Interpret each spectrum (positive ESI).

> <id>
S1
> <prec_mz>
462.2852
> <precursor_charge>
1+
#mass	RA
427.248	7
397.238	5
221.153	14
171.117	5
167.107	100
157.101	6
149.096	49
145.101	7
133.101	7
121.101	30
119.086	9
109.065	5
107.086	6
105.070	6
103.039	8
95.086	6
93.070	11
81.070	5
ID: Ion C26H40NO6+, likely [M+NH4]+ of C26H36O6; structure open. (p = 0.96). tR 7.4 min.
Peak assignments: 427.248 C26H35O5+ (loss of H2O + NH3); 397.238 C25H33O4+ (loss of CH7NO2); 221.153 C14H21O2+; 171.117 C13H15+; 167.107 C10H15O2+; 157.101 C12H13+; 119.086 C9H11+; 109.065 C7H9O+; 107.086 C8H11+; 105.070 C8H9+; 103.039 C4H7O3+; 95.086 C7H11+; 93.070 C7H9+; 81.070 C6H9+

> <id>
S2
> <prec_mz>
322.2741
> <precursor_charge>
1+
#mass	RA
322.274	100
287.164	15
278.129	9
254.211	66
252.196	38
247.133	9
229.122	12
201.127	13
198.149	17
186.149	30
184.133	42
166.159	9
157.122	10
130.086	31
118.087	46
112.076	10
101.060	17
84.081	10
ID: Ion formula C20H36NO2+; adduct and structure open. (p = 0.91). tR 7.4 min.
Peak assignments: 322.274 precursor; 254.211 C15H28NO2+ (loss of C5H8); 252.196 C15H26NO2+ (loss of C5H10); 198.149 C11H20NO2+; 186.149 C10H20NO2+; 184.133 C10H18NO2+; 166.159 C11H20N+; 157.122 C9H17O2+; 130.086 C6H12NO2+; 118.087 C5H12NO2+; 112.076 C6H10NO+; 101.060 C5H9O2+; 84.081 C5H10N+

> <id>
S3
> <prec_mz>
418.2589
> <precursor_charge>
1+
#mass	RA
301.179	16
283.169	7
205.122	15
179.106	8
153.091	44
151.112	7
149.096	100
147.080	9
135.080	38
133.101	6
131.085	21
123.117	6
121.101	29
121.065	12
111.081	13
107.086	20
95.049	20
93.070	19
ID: Ion formula C24H36NO5+; adduct and structure open. (p = 1.00). tR 7.4 min.
Peak assignments: 301.179 C19H25O3+; 283.169 C19H23O2+; 205.122 C13H17O2+; 179.106 C11H15O2+; 153.091 C9H13O2+; 151.112 C10H15O+; 147.080 C10H11O+; 131.085 C10H11+; 123.117 C9H15+; 121.065 C8H9O+; 111.081 C7H11O+; 107.086 C8H11+; 95.049 C6H7O+; 93.070 C7H9+

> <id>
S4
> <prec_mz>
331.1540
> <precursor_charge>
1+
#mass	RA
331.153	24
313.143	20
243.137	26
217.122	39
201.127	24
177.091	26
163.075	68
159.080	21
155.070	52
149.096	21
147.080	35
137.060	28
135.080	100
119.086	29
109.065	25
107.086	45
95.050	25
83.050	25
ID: Ion formula C19H23O5+; adduct and structure open. (p = 1.00). tR 7.4 min.
Peak assignments: 331.153 precursor; 217.122 C14H17O2+; 201.127 C14H17O+; 177.091 C11H13O2+; 163.075 C10H11O2+; 159.080 C11H11O+; 155.070 C8H11O3+; 147.080 C10H11O+; 137.060 C8H9O2+; 119.086 C9H11+; 109.065 C7H9O+; 107.086 C8H11+; 95.050 C6H7O+; 83.050 C5H7O+

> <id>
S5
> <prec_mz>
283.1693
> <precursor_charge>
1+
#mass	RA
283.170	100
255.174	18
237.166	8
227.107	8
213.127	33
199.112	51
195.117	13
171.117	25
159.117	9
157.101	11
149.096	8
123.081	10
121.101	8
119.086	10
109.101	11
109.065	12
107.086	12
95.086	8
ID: Ion formula C19H23O2+; adduct and structure open. (p = 1.00). tR 7.5 min.
Peak assignments: 283.170 precursor; 255.174 C18H23O+ (loss of CO); 227.107 C15H15O2+ (loss of C4H8); 213.127 C15H17O+ (loss of C4H6O); 199.112 C14H15O+ (loss of C5H8O); 195.117 C15H15+ (loss of C4H8O2); 171.117 C13H15+; 159.117 C12H15+; 157.101 C12H13+; 119.086 C9H11+; 109.101 C8H13+; 109.065 C7H9O+; 107.086 C8H11+; 95.086 C7H11+

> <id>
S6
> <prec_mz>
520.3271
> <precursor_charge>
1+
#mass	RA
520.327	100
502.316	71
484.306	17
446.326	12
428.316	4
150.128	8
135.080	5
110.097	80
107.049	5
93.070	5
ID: Ion formula C29H46NO7+; adduct and structure open. (p = 0.94). tR 7.5 min.
Peak assignments: 520.327 precursor; 502.316 C29H44NO6+ (loss of H2O); 484.306 C29H42NO5+ (loss of 2 H2O); 446.326 C27H44NO4+ (loss of C2H2O3); 428.316 C27H42NO3+ (loss of C2H4O4); 150.128 C10H16N+; 110.097 C7H12N+; 107.049 C7H7O+; 93.070 C7H9+

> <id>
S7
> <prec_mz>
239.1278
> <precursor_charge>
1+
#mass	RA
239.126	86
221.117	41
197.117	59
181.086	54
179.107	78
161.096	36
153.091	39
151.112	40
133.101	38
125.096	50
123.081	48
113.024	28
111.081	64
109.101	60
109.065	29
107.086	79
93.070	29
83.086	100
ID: Unassigned. tR 7.5 min.

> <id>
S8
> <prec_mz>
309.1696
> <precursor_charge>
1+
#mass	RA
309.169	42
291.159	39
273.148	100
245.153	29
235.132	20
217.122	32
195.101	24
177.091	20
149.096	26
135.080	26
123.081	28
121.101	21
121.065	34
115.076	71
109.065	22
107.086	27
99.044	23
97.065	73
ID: Ion formula C17H25O5+; adduct and structure open. (p = 0.99). tR 7.5 min.
Peak assignments: 309.169 precursor; 291.159 C17H23O4+ (loss of H2O); 273.148 C17H21O3+ (loss of 2 H2O); 245.153 C16H21O2+ (loss of CH2O2 + H2O); 235.132 C14H19O3+ (loss of C3H6O2); 217.122 C14H17O2+ (loss of C3H8O3); 195.101 C11H15O3+; 177.091 C11H13O2+; 121.065 C8H9O+; 115.076 C6H11O2+; 109.065 C7H9O+; 107.086 C8H11+; 99.044 C5H7O2+; 97.065 C6H9O+

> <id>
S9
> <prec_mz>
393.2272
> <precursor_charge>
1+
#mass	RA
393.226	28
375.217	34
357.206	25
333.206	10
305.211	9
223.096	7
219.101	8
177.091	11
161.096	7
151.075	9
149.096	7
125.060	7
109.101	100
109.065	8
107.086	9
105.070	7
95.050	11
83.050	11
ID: Ion formula C22H33O6+; adduct and structure open. (p = 1.00). tR 7.5 min.
Peak assignments: 393.226 precursor; 375.217 C22H31O5+ (loss of H2O); 357.206 C22H29O4+ (loss of 2 H2O); 333.206 C20H29O4+ (loss of C2H4O2); 305.211 C19H29O3+ (loss of C3H4O3); 223.096 C12H15O4+; 219.101 C13H15O3+; 177.091 C11H13O2+; 161.096 C11H13O+; 151.075 C9H11O2+; 125.060 C7H9O2+; 109.101 C8H13+; 109.065 C7H9O+; 107.086 C8H11+; 105.070 C8H9+; 95.050 C6H7O+; 83.050 C5H7O+

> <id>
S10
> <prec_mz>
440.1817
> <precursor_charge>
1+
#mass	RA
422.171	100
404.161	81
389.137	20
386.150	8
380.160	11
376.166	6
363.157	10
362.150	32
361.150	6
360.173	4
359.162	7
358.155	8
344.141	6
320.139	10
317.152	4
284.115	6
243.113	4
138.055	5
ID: Ion C23H26N3O6+, likely [M+H]+ of C23H25N3O6; structure open. (p = 0.95). tR 7.5 min.
Peak assignments: 422.171 C23H24N3O5+ (loss of H2O); 404.161 C23H22N3O4+ (loss of 2 H2O); 389.137 C22H19N3O4+•; 386.150 C23H20N3O3+ (loss of 3 H2O); 380.160 C21H22N3O4+ (loss of C2H4O2); 376.166 C22H22N3O3+ (loss of CH2O2 + H2O); 362.150 C21H20N3O3+ (loss of C2H6O3); 358.155 C22H20N3O2+ (loss of CH6O4); 320.139 C19H18N3O2+; 243.113 C14H15N2O2+; 138.055 C7H8NO2+

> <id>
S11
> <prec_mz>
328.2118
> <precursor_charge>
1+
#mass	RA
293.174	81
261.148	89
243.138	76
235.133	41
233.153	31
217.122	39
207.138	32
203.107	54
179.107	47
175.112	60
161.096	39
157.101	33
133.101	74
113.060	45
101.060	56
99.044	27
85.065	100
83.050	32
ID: Ion C17H30NO5+, likely [M+NH4]+ of C17H26O5; structure open. (p = 0.98). tR 7.5 min.
Peak assignments: 293.174 C17H25O4+ (loss of H2O + NH3); 261.148 C16H21O3+ (loss of CH9NO2); 243.138 C16H19O2+ (loss of CH11NO3); 235.133 C14H19O3+ (loss of C3H11NO2); 233.153 C15H21O2+ (loss of C2H9NO3); 217.122 C14H17O2+; 207.138 C13H19O2+; 179.107 C11H15O2+; 175.112 C12H15O+; 161.096 C11H13O+; 157.101 C12H13+; 113.060 C6H9O2+; 101.060 C5H9O2+; 99.044 C5H7O2+; 85.065 C5H9O+; 83.050 C5H7O+

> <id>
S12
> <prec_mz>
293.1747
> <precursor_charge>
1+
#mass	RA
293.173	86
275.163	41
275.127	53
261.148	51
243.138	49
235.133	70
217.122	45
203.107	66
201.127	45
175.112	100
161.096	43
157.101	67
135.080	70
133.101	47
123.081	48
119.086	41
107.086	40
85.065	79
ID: Ion formula C17H25O4+; adduct and structure open. (p = 1.00) May be an in-source fragment of S11. tR 7.5 min.
Peak assignments: 293.173 precursor; 261.148 C16H21O3+ (loss of CH4O); 243.138 C16H19O2+ (loss of CH6O2); 235.133 C14H19O3+ (loss of C3H6O); 217.122 C14H17O2+ (loss of C3H8O2); 203.107 C13H15O2+ (loss of C4H10O2); 201.127 C14H17O+ (loss of C3H8O3); 175.112 C12H15O+; 161.096 C11H13O+; 157.101 C12H13+; 119.086 C9H11+; 107.086 C8H11+; 85.065 C5H9O+

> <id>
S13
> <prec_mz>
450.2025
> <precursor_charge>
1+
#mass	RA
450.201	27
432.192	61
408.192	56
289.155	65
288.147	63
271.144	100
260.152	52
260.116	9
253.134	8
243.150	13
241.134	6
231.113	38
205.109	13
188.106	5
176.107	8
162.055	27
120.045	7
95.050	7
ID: Ion formula C25H28N3O5+; adduct and structure open. (p = 0.99). tR 7.5 min.
Peak assignments: 450.201 precursor; 432.192 C25H26N3O4+ (loss of H2O); 408.192 C23H26N3O4+ (loss of C2H2O); 289.155 C16H21N2O3+; 288.147 C16H20N2O3+•; 271.144 C16H19N2O2+; 260.152 C15H20N2O2+•; 253.134 C16H17N2O+; 243.150 C15H19N2O+; 241.134 C15H17N2O+; 231.113 C13H15N2O2+; 205.109 C12H15NO2+•; 188.106 C12H14NO+; 176.107 C11H14NO+; 162.055 C9H8NO2+; 120.045 C7H6NO+; 95.050 C6H7O+

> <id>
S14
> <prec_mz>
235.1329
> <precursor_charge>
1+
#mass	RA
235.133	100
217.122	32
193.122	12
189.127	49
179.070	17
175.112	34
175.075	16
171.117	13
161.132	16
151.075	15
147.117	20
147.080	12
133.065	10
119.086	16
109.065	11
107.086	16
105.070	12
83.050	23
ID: Ion formula C14H19O3+; adduct and structure open. (p = 1.00) Possibly an in-source product of S8. tR 7.5 min.
Peak assignments: 235.133 precursor; 217.122 C14H17O2+ (loss of H2O); 193.122 C12H17O2+ (loss of C2H2O); 189.127 C13H17O+ (loss of CH2O2); 179.070 C10H11O3+ (loss of C4H8); 175.112 C12H15O+ (loss of C2H4O2); 175.075 C11H11O2+ (loss of C3H8O); 171.117 C13H15+ (loss of CH2O2 + H2O); 161.132 C12H17+ (loss of C2H2O3); 151.075 C9H11O2+ (loss of C5H8O); 147.117 C11H15+ (loss of C3H4O3); 147.080 C10H11O+ (loss of C4H8O2); 133.065 C9H9O+; 119.086 C9H11+; 109.065 C7H9O+; 107.086 C8H11+; 105.070 C8H9+; 83.050 C5H7O+

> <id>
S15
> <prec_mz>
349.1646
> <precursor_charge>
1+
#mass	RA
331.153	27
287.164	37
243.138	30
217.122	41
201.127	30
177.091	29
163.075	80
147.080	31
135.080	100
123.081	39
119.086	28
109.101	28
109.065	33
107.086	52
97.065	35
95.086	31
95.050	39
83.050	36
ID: Ion C19H25O6+, likely [M+H]+ of C19H24O6; structure open. (p = 0.70). tR 7.5 min.
Peak assignments: 287.164 C18H23O3+ (loss of CH2O3); 243.138 C16H19O2+; 217.122 C14H17O2+; 201.127 C14H17O+; 177.091 C11H13O2+; 163.075 C10H11O2+; 147.080 C10H11O+; 119.086 C9H11+; 109.101 C8H13+; 109.065 C7H9O+; 107.086 C8H11+; 97.065 C6H9O+; 95.086 C7H11+; 95.050 C6H7O+; 83.050 C5H7O+

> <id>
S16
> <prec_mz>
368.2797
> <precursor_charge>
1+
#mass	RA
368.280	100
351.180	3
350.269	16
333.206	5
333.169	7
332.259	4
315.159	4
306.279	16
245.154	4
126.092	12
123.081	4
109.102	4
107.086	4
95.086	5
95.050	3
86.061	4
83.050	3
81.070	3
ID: Ion formula C21H38NO4+; adduct and structure open. (p = 0.99). tR 7.6 min.
Peak assignments: 368.280 precursor; 350.269 C21H36NO3+ (loss of H2O); 332.259 C21H34NO2+ (loss of 2 H2O); 306.279 C20H36NO+ (loss of CH2O3); 126.092 C7H12NO+; 109.102 C8H13+; 107.086 C8H11+; 95.086 C7H11+; 95.050 C6H7O+; 86.061 C4H8NO+; 83.050 C5H7O+; 81.070 C6H9+

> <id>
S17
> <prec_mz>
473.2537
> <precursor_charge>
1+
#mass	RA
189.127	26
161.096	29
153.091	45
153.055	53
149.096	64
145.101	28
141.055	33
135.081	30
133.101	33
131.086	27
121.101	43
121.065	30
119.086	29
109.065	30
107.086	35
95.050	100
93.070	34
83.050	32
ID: Ion C27H37O7+, likely [M+H]+ of C27H36O7; structure open. (p = 0.77). tR 7.6 min.
Peak assignments: 189.127 C13H17O+; 161.096 C11H13O+; 153.091 C9H13O2+; 153.055 C8H9O3+; 141.055 C7H9O3+; 131.086 C10H11+; 121.065 C8H9O+; 119.086 C9H11+; 109.065 C7H9O+; 107.086 C8H11+; 95.050 C6H7O+; 93.070 C7H9+; 83.050 C5H7O+

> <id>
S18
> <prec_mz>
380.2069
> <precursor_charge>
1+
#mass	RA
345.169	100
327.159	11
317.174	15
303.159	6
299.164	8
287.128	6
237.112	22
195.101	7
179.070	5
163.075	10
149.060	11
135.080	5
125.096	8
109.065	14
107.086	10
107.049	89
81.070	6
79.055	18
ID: Ion C20H30NO6+, likely [M+NH4]+ of C20H26O6; structure open. (p = 0.99). tR 7.6 min.
Peak assignments: 345.169 C20H25O5+ (loss of H2O + NH3); 327.159 C20H23O4+ (loss of 2 H2O + NH3); 317.174 C19H25O4+ (loss of CH5NO2); 303.159 C18H23O4+ (loss of C2H7NO2); 299.164 C19H23O3+ (loss of CH7NO3); 287.128 C17H19O4+ (loss of C3H11NO2); 237.112 C13H17O4+; 195.101 C11H15O3+; 179.070 C10H11O3+; 163.075 C10H11O2+; 149.060 C9H9O2+; 125.096 C8H13O+; 109.065 C7H9O+; 107.086 C8H11+; 107.049 C7H7O+; 81.070 C6H9+; 79.055 C6H7+

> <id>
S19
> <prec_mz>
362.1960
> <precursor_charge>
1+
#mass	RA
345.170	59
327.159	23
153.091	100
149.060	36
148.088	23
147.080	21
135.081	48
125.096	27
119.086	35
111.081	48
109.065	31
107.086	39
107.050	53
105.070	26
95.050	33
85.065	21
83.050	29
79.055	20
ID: Ion C20H28NO5+, likely [M+NH4]+ of C20H24O5; structure open. (p = 0.96). tR 7.6 min.
Peak assignments: 345.170 C20H25O5+ (loss of NH3); 327.159 C20H23O4+ (loss of H2O + NH3); 153.091 C9H13O2+; 149.060 C9H9O2+; 148.088 C10H12O+•; 147.080 C10H11O+; 125.096 C8H13O+; 119.086 C9H11+; 111.081 C7H11O+; 109.065 C7H9O+; 107.086 C8H11+; 107.050 C7H7O+; 105.070 C8H9+; 95.050 C6H7O+; 85.065 C5H9O+; 83.050 C5H7O+; 79.055 C6H7+

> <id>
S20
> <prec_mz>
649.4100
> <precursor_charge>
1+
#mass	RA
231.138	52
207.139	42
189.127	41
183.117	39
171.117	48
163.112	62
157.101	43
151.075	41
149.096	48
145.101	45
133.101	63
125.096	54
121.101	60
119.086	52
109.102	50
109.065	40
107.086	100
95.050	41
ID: Ion C40H57O7+, likely [M+H]+ of C40H56O7; structure open. (p = 0.73). tR 7.7 min.
Peak assignments: 231.138 C15H19O2+; 207.139 C13H19O2+; 189.127 C13H17O+; 183.117 C14H15+; 171.117 C13H15+; 163.112 C11H15O+; 157.101 C12H13+; 151.075 C9H11O2+; 125.096 C8H13O+; 119.086 C9H11+; 109.102 C8H13+; 109.065 C7H9O+; 107.086 C8H11+; 95.050 C6H7O+

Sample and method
Organism listed for the study: Bacillariophyta
Acquired on: Q Exactive
Preparation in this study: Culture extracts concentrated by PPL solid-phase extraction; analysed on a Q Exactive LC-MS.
Sample: extract: PPL solid-phase extraction
Title: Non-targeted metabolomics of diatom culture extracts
Keywords: Diatom, Exometabolome, Environmental Metabolomics
Accession: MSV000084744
